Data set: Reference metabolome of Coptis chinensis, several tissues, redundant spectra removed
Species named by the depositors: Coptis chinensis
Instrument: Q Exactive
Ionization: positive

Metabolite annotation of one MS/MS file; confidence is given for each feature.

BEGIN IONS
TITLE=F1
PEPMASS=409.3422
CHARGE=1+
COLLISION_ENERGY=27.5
67.0551 22 C5H7+
69.0707 4 C5H9+
79.0549 4 C6H7+
81.0706 34 C6H9+
83.0861 4 C6H11+
91.0545 4 C7H7+
93.0705 17 C7H9+
95.0861 39 C7H11+
97.1016 4 C7H13+
105.0702 14 C8H9+
107.0859 13 C8H11+
109.1017 16 C8H13+
111.0801 2 C7H11O+
119.0857 10 C9H11+
121.1016 19 C9H13+
123.1169 5 C9H15+
125.0965 3 C8H13O+
131.0857 15 C10H11+
133.1012 16 C10H13+
135.1169 16 C10H15+
139.0011 2
145.1011 14 C11H13+
147.1167 11 C11H15+
149.1328 4 C11H17+
157.1017 3 C12H13+
159.1170 10 C12H15+
173.1324 3 C13H17+
185.1324 4 C14H17+
339.2680 9
356.2945 10 C24H38NO+ (2 H2O + NH3 lost)
357.2784 23
374.3043 31 C24H40NO2+ (H2O + NH3 lost)
375.2886 14
391.3308 11 C24H43N2O2+ (H2O lost)
392.3143 24
409.3424 100 C24H45N2O3+ precursor
END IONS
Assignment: Tentative composition C24H45N2O3+. Estimated probability 0.81.

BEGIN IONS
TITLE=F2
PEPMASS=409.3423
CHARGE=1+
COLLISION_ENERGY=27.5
55.0551 6 C4H7+
67.0551 22 C5H7+
69.0706 12 C5H9+
79.0548 9 C6H7+
81.0706 35 C6H9+
83.0862 11 C6H11+
91.0547 6 C7H7+
93.0704 21 C7H9+
95.0862 40 C7H11+
97.1015 9 C7H13+
105.0704 14 C8H9+
107.0860 21 C8H11+
109.1017 19 C8H13+
119.0857 13 C9H11+
121.1014 24 C9H13+
123.1170 7 C9H15+
131.0856 14 C10H11+
133.1014 12 C10H13+
135.1170 13 C10H15+
145.1012 17 C11H13+
147.1171 11 C11H15+
149.1324 10 C11H17+
159.1168 9 C12H15+
161.1325 3 C12H17+
171.1164 3 C13H15+
173.1325 8 C13H17+
185.1326 3 C14H17+
329.2841 6 C23H37O+ (CH8N2O2 lost)
339.2676 7
356.2950 17 C24H38NO+ (2 H2O + NH3 lost)
357.2789 24
374.3050 35 C24H40NO2+ (H2O + NH3 lost)
375.2900 19
391.3302 5
392.3152 26 C24H42NO3+ (NH3 lost)
409.3423 100 C24H45N2O3+ precursor
END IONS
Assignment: Tentative composition C24H45N2O3+. Estimated probability 0.81.

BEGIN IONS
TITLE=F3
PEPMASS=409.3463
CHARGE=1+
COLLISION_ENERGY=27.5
55.0552 5 C4H7+
57.0709 4 C4H9+
67.0550 4 C5H7+
69.0707 15 C5H9+
71.0863 5 C5H11+
81.0705 14 C6H9+
83.0863 11 C6H11+
93.0707 4 C7H9+
95.0860 25 C7H11+
97.0655 6 C6H9O+
97.1013 3 C7H13+
107.0857 7 C8H11+
109.1016 28 C8H13+
111.0811 12 C7H11O+
119.0857 30 C9H11+
121.1011 4 C9H13+
123.1172 12 C9H15+
131.0858 6 C10H11+
133.1011 7 C10H13+
137.0961 6 C9H13O+
145.1010 5 C11H13+
147.1168 6 C11H15+
149.0963 4 C10H13O+
149.1322 4 C11H17+
159.1172 4 C12H15+
163.1115 4 C11H15O+
171.1173 11 C13H15+
173.1332 3 C13H17+
175.1466 4
199.1478 3 C15H19+
205.1594 3 C14H21O+
231.1727 3
301.2542 4
303.2694 3 C21H35O+
391.3338 7
409.3467 100 C29H45O+ precursor
END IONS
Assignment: Likely formula C29H44O ([M+H]+, ion C29H45O+). Estimated probability 0.72.
Chance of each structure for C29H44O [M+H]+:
- C=C(CCCC1CCC2(C)C3=CCC4C(C)C(=O)CCC4(C)C3=CCC12C)C(C)C: 0.06
- CC(C)=CCCC(C)C1CCC2C3CC=C4C5(CC5)C(=O)CCC4(C)C3CCC12C (in silico): 0.04
- other: 0.90

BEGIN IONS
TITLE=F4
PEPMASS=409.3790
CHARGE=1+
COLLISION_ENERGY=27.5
56.0504 8 C3H6N+
67.0550 4
69.0708 6 C5H9+
95.0861 4
109.1017 13 C8H13+
119.0857 3
137.0964 4 C9H13O+
154.1227 100 C9H16NO+
171.1492 41 C9H19N2O+
409.3807 20 C25H49N2O2+ precursor
END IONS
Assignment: The ion is C25H49N2O2+. Estimated probability 0.99.

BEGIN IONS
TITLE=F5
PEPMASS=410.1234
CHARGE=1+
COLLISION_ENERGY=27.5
292.0596 7 C17H10NO4+
320.0554 100 C18H10NO5+ (C4H10O2 lost)
335.0787 66 C19H13NO5+•
350.1024 48 C20H16NO5+ (C2H4O2 lost)
380.0770 13 C20H14NO7+ (C2H6 lost)
387.2085 3
395.0997 9
410.1238 36 C22H20NO7+ precursor
END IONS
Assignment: The ion is best explained as C22H20NO7+.

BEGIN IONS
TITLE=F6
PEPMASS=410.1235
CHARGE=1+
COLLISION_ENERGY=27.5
309.1120 1
320.0558 1
320.0920 1
321.0643 3
323.1143 6 C19H17NO4+•
326.1021 5 C18H16NO5+ (C4H4O2 lost)
334.1065 2 C20H16NO4+ (C2H4O3 lost)
336.0865 54 C19H14NO5+ (C3H6O2 lost)
351.1093 13 C20H17NO5+•
364.0823 8 C20H14NO6+ (C2H6O lost)
366.0967 10 C20H16NO6+ (C2H4O lost)
382.1283 8 C21H20NO6+ (CO lost)
394.0924 30 C21H16NO7+ (CH4 lost)
395.0996 5 C21H17NO7+•
410.1232 100 C22H20NO7+ precursor
END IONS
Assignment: Formula only (level 4): ion C22H20NO7+; adduct uncertain.

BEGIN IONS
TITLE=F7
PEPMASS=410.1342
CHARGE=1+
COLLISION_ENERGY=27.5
70.0661 1
72.0816 2
99.0446 1
280.0841 15 C16H12N2O3+•
295.1076 52 C17H15N2O3+
306.1013 1
321.0865 5 C18H13N2O4+ (C3H7NO2 lost)
321.1223 30 C19H17N2O3+ (C2H3NO3 lost)
323.1256 1
349.1192 2
350.0890 1
351.1214 31 C19H17N3O4+•
364.1292 7 C20H18N3O4+ (CH2O2 lost)
365.1123 11 C20H17N2O5+ (CH3NO lost)
366.1049 2
366.1448 27 C20H20N3O4+ (CO2 lost)
378.0850 1
392.1248 4 C21H18N3O5+ (H2O lost)
393.1084 24 C21H17N2O6+ (NH3 lost)
395.1131 1
410.1349 100 C21H20N3O6+ precursor
END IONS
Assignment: Likely formula C21H19N3O6 ([M+H]+, ion C21H20N3O6+). Estimated probability 0.71.
Chance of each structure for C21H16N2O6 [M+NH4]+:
- CCC1(O)C(=O)OCc2c1cc1n(c2=O)Cc2cc3cc4c(cc3nc2-1)OCO4: 0.13
- other: 0.87

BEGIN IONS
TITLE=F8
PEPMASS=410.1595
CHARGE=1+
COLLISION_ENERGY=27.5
56.9656 1
213.0796 2
229.0756 2
231.0904 2
239.0946 1
241.1104 3 C15H15NO2+•
247.0856 2
251.0960 3
255.0905 1
259.1206 4 C15H17NO3+•
269.1057 19 C16H15NO3+•
287.1162 9 C16H17NO4+•
292.0963 6 C18H14NO3+
292.1262 1
304.0972 1
306.0753 3 C18H12NO4+
320.0913 8 C19H14NO4+ (C4H10O2 lost)
321.0989 10 C19H15NO4+•
333.1729 7
334.1065 1
336.0885 1
336.1227 20 C20H18NO4+ (C3H6O2 lost)
348.0881 1
349.0934 1
350.1021 10 C20H16NO5+ (C3H8O lost)
351.1837 16
364.1173 29 C21H18NO5+ (C2H6O lost)
366.1335 14 C21H20NO5+ (C2H4O lost)
366.1754 1
369.1949 25
378.1295 3
380.1122 18 C21H18NO6+ (C2H6 lost)
387.2049 23
394.1285 11 C22H20NO6+ (CH4 lost)
395.1364 17 C22H21NO6+•
410.1597 100 C23H24NO6+ precursor
END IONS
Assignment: The ion is C23H24NO6+. Estimated probability 0.98.

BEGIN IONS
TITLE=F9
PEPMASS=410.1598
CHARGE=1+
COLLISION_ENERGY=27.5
292.1004 1
307.1200 55 C19H17NO3+•
320.0929 1
322.1072 25 C19H16NO4+ (C4H8O2 lost)
334.1084 5 C20H16NO4+ (C3H8O2 lost)
335.1158 1
336.0863 2 C19H14NO5+ (C4H10O lost)
336.1225 25 C20H18NO4+ (C3H6O2 lost)
352.1189 8 C20H18NO5+ (C3H6O lost)
366.1344 6 C21H20NO5+ (C2H4O lost)
380.1126 35 C21H18NO6+ (C2H6 lost)
380.1585 2
394.1305 8 C22H20NO6+ (CH4 lost)
395.1377 6 C22H21NO6+•
410.1611 100 C23H24NO6+ precursor
END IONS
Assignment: The ion is C23H24NO6+. Estimated probability 0.99.

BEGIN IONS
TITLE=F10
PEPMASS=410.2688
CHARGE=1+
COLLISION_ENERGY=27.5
81.0708 2
91.0547 3
93.0705 8 C7H9+
103.0547 4 C8H7+
121.0650 90 C8H9O+
272.2008 36 C18H26NO+
290.2114 50 C18H28NO2+
410.2692 100 C26H36NO3+ precursor
END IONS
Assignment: Tentative composition C26H36NO3+. Estimated probability 0.66.

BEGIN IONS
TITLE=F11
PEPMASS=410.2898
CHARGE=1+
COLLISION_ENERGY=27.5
55.0551 10 C4H7+
67.0550 27 C5H7+
69.0706 13 C5H9+
79.0548 28 C6H7+
81.0345 7 C5H5O+
81.0705 32 C6H9+
83.0862 7 C6H11+
91.0546 11 C7H7+
93.0704 33 C7H9+
95.0498 8 C6H7O+
95.0860 26 C7H11+
99.0446 100 C5H7O2+
105.0704 15 C8H9+
107.0860 11 C8H11+
109.1011 9 C8H13+
112.0396 7
112.0756 6
116.0708 6
119.0858 29 C9H11+
121.1012 11 C9H13+
131.0852 7 C10H11+
133.1013 29 C10H13+
135.1172 7 C10H15+
135.9393 6
145.1008 8 C11H13+
147.1172 22 C11H15+
241.1947 8
259.2057 30 C18H27O+
277.2157 12 C18H29O2+
294.2155 22
295.2482 7
375.2523 40 C23H35O4+ (H2O + NH3 lost)
375.3028 8
392.2798 11 C23H38NO4+ (H2O lost)
393.3206 10
410.2880 38 C23H40NO5+ precursor
END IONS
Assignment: The ion is C23H40NO5+. Estimated probability 0.96.

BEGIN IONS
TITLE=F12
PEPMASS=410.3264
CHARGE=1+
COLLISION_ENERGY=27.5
67.0549 7 C5H7+
69.0707 5 C5H9+
79.0548 5 C6H7+
81.0706 6 C6H9+
83.0862 2
85.0655 4
91.0546 2
95.0497 6 C6H7O+
95.0860 6 C7H11+
109.1018 2
112.0760 13 C6H10NO+
113.0600 26 C6H9O2+
138.0914 9 C8H12NO+
154.0863 31 C8H12NO2+
168.1019 4
262.2525 4 C18H32N+
362.3056 16 C23H40NO2+ (CH4O2 lost)
374.3060 4 C24H40NO2+ (2 H2O lost)
392.3156 100 C24H42NO3+ (H2O lost)
410.3262 32 C24H44NO4+ precursor
END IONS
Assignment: The ion is C24H44NO4+. Estimated probability 0.99.

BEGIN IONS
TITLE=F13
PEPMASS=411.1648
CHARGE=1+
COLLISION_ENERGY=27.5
119.0495 7 C8H7O+
147.0441 100 C9H7O2+
231.1015 13 C14H15O3+
249.1121 3
411.1652 2 C20H27O9+ precursor
END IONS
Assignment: The ion is C20H27O9+. Estimated probability 0.95.

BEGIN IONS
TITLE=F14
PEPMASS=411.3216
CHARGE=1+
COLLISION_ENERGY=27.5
55.0552 8 C4H7+
67.0551 24 C5H7+
69.0706 13 C5H9+
79.0549 15 C6H7+
81.0706 40 C6H9+
83.0862 13 C6H11+
91.0548 17 C7H7+
93.0705 25 C7H9+
95.0860 39 C7H11+
97.1018 8 C7H13+
105.0703 13 C8H9+
107.0860 23 C8H11+
109.1016 23 C8H13+
117.0701 9 C9H9+
119.0857 21 C9H11+
121.1012 28 C9H13+
131.0856 18 C10H11+
133.1012 28 C10H13+
135.1169 25 C10H15+
145.1010 19 C11H13+
147.1166 21 C11H15+
149.1324 12 C11H17+
159.1168 13 C12H15+
161.1324 18 C12H17+
175.1482 14 C13H19+
313.2524 21 C22H33O+ (CH10N2O3 lost)
330.2789 19 C22H36NO+ (CH7NO3 lost)
331.2631 73 C22H35O2+ (CH8N2O2 lost)
347.3057 17 C22H39N2O+ (CH2O2 + H2O lost)
348.2895 30 C22H38NO2+ (CH5NO2 lost)
358.2730 8 C23H36NO2+ (2 H2O + NH3 lost)
365.3163 97 C22H41N2O2+ (CH2O2 lost)
375.3008 21 C23H39N2O2+ (2 H2O lost)
393.3109 100 C23H41N2O3+ (H2O lost)
394.2960 9 C23H40NO4+ (NH3 lost)
411.3234 25 C23H43N2O4+ precursor
END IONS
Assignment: Likely formula C23H42N2O4 ([M+H]+, ion C23H43N2O4+). Estimated probability 0.83.

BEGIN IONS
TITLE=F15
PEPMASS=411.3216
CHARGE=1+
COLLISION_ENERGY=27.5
67.0551 27 C5H7+
79.0547 21 C6H7+
81.0706 51 C6H9+
83.0861 13 C6H11+
91.0548 26 C7H7+
93.0705 27 C7H9+
95.0861 44 C7H11+
97.1018 14 C7H13+
105.0706 19 C8H9+
107.0860 29 C8H11+
109.1015 31 C8H13+
117.0701 11 C9H9+
119.0858 21 C9H11+
121.1013 49 C9H13+
123.1170 11 C9H15+
131.0859 20 C10H11+
133.1015 30 C10H13+
135.1169 25 C10H15+
145.1016 23 C11H13+
147.1169 24 C11H15+
149.1325 12 C11H17+
159.1170 13 C12H15+
161.1326 20 C12H17+
175.1482 13 C13H19+
196.1702 13 C12H22NO+
313.2518 23 C22H33O+ (CH10N2O3 lost)
318.0713 16
330.2784 25 C22H36NO+ (CH7NO3 lost)
331.2631 67 C22H35O2+ (CH8N2O2 lost)
347.3057 18 C22H39N2O+ (CH2O2 + H2O lost)
348.2907 29 C22H38NO2+ (CH5NO2 lost)
351.1042 25
365.3160 100 C22H41N2O2+ (CH2O2 lost)
375.3000 24 C23H39N2O2+ (2 H2O lost)
393.3109 100 C23H41N2O3+ (H2O lost)
411.3226 30 C23H43N2O4+ precursor
END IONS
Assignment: Likely formula C23H42N2O4 ([M+H]+, ion C23H43N2O4+). Estimated probability 0.83.

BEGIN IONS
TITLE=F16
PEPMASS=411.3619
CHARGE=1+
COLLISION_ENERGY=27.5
55.0551 2
57.0707 5 C4H9+
69.0707 7 C5H9+
71.0864 6 C5H11+
81.0707 9 C6H9+
83.0861 5 C6H11+
85.1018 4 C6H13+
95.0859 10 C7H11+
97.1017 6 C7H13+
109.1015 9 C8H13+
111.1175 4
121.0650 100 C8H9O+
123.1167 2
135.0806 5 C9H11O+
147.0807 10 C10H11O+
161.0963 5 C11H13O+
411.3638 17 C29H47O+ precursor
END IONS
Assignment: The ion is C29H47O+. Estimated probability 1.00.
Chance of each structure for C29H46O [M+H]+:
- stigmast-1,4-dien-3-one, CCC(CCC(C)C1CCC2C3CCC4=CC(=O)C=CC4(C)C3CCC12C)C(C)C: 0.40
- 5DFB5B8A-B23B-476A-A16D-E3081D5A7195, CCC(CCC(C)C1CCC2C3CCC4=CC=CC(=O)C4(C)C3CCC12C)C(C)C: 0.04
- other: 0.56

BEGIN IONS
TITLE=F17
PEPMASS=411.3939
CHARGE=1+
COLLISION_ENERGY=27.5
57.0707 5 C4H9+
69.0708 4
71.0863 4
81.0705 5 C6H9+
83.0863 3
85.1019 3
93.0705 3
95.0859 4
107.0860 3
121.0651 8 C8H9O+
149.1324 6 C11H17+
166.1592 6 C11H20N+
167.1430 2
198.2215 14 C13H28N+
200.2373 100 C13H30N+
212.1651 4 C12H22NO2+
366.3730 19 C24H48NO+ (CH3NO lost)
394.3677 24 C25H48NO2+ (NH3 lost)
411.3954 70 C25H51N2O2+ precursor
END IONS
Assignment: Tentative composition C25H51N2O2+. Estimated probability 0.87.

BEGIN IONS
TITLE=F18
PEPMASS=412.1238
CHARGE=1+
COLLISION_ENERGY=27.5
117.0337 5 C8H5O+
145.0285 38 C9H5O2+
177.0546 100 C10H9O3+
END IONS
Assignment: The ion is C18H22NO10+. Estimated probability 0.91.
